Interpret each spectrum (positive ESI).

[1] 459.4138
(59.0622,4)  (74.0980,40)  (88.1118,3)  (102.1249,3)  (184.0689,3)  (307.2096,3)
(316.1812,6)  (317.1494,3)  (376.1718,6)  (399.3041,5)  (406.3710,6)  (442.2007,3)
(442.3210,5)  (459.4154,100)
Not annotated. Observed at 3.0 min.

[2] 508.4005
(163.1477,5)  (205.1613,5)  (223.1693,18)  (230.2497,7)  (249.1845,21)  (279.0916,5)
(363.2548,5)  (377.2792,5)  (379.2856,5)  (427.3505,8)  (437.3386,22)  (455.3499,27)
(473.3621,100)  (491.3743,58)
Ion C30H54NO5+, likely [M+NH4]+ of C30H50O5; structure open. (p = 0.95). Observed at 0.8 min.
Peak assignments: m/z 163.1477 C12H19+ | m/z 223.1693 C14H23O2+ | m/z 230.2497 C14H32NO+ | m/z 249.1845 C16H25O2+ | m/z 363.2548 C22H35O4+ (loss of C8H19NO) | m/z 379.2856 C23H39O4+ (loss of C7H15NO) | m/z 473.3621 C30H49O4+ (loss of H2O + NH3) | m/z 491.3743 C30H51O5+ (loss of NH3)

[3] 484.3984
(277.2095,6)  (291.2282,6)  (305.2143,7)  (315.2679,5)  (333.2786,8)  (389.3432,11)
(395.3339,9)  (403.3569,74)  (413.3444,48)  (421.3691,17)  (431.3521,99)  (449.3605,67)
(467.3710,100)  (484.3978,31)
Best ion formula, uncertain: C28H54NO5+. (p = 0.69). Observed at 1.0 min.
Peak assignments: m/z 389.3432 C26H45O2+ (loss of C2H9NO3) | m/z 395.3339 C28H43O+ (loss of H11NO4) | m/z 403.3569 C27H47O2+ (loss of CH7NO3) | m/z 413.3444 C28H45O2+ (loss of H9NO3) | m/z 421.3691 C27H49O3+ (loss of CH5NO2) | m/z 431.3521 C28H47O3+ (loss of 2 H2O + NH3) | m/z 449.3605 C28H49O4+ (loss of H2O + NH3) | m/z 467.3710 C28H51O5+ (loss of NH3) | m/z 484.3978 C28H54NO5+ precursor

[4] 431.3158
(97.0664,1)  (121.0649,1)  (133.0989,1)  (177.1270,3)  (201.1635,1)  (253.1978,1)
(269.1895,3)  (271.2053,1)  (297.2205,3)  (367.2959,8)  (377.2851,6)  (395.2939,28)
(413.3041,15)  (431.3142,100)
[M+H]+ of C27H42O4; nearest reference CC(CCCC(C)C1CCC2C3C(O)CC4=CC(=O)CCC4(C)C3CCC12C)C(=O)O, or a close isomer. Could also be CC(CCCC(C)C1CCC2C3C(O)C=C4CC(=O)CCC4(C)C3CCC12C)C(=O)O. Belongs to Lipids and lipid-like molecules > Steroids and steroid derivatives. Observed at 0.7 min.
Peak assignments: m/z 177.1270 C12H17O+ | m/z 201.1635 C15H21+ | m/z 269.1895 C19H25O+ (loss of C8H18O3) | m/z 271.2053 C19H27O+ (loss of C8H16O3) | m/z 297.2205 C21H29O+ (loss of C6H14O3) | m/z 377.2851 C27H37O+ (loss of 3 H2O) | m/z 395.2939 C27H39O2+ (loss of 2 H2O) | m/z 413.3041 C27H41O3+ (loss of H2O) | m/z 431.3142 C27H43O4+ precursor

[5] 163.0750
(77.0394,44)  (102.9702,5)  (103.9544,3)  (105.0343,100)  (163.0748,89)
Ion formula C10H11O2+; adduct and structure open. (p = 1.00). Observed at 0.9 min.
Chance of each structure: Allyl benzoate, C=CCOC(=O)c1ccccc1 as [M+H]+, p=0.32 | Benzoylacetone, CC(=O)CC(=O)c1ccccc1 as [M+H]+, p=0.07 | cyclopropyl benzoate, O=C(OC1CC1)c1ccccc1 as [M+H]+, p=0.04 | 3-hydroxypropyl benzoate, O=C(OCCCO)c1ccccc1 as [M+H-H2O]+, p=0.03 | 2-hydroxypropyl benzoate, CC(O)COC(=O)c1ccccc1 as [M+H-H2O]+, p=0.03 | none of these, p=0.51
Peak assignments: m/z 77.0394 C6H5+ (loss of C4H6O2) | m/z 105.0343 C7H5O+ (loss of C3H6O) | m/z 163.0748 C10H11O2+ precursor

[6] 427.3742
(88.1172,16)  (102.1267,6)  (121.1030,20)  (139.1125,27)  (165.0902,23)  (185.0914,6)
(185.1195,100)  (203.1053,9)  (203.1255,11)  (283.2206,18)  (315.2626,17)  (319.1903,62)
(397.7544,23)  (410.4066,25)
No annotation. Observed at 5.6 min.

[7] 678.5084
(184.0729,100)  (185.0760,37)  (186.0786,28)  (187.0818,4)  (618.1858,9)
[M+H]+ of PC 28:0, C36H72NO8P (rule-based lipid annotation). Observed at 5.1 min.
Peak assignments: m/z 184.0729 C5H15NO4P+

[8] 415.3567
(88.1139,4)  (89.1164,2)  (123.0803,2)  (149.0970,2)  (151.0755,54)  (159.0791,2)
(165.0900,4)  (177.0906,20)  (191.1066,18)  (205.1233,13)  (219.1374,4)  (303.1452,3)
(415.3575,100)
Ion formula C28H47O2+; adduct and structure open. (p = 0.99). Observed at 4.9 min.
Peak assignments: m/z 123.0803 C8H11O+ | m/z 151.0755 C9H11O2+ | m/z 177.0906 C11H13O2+ | m/z 191.1066 C12H15O2+ | m/z 205.1233 C13H17O2+ | m/z 219.1374 C14H19O2+ (loss of C14H28) | m/z 415.3575 C28H47O2+ precursor

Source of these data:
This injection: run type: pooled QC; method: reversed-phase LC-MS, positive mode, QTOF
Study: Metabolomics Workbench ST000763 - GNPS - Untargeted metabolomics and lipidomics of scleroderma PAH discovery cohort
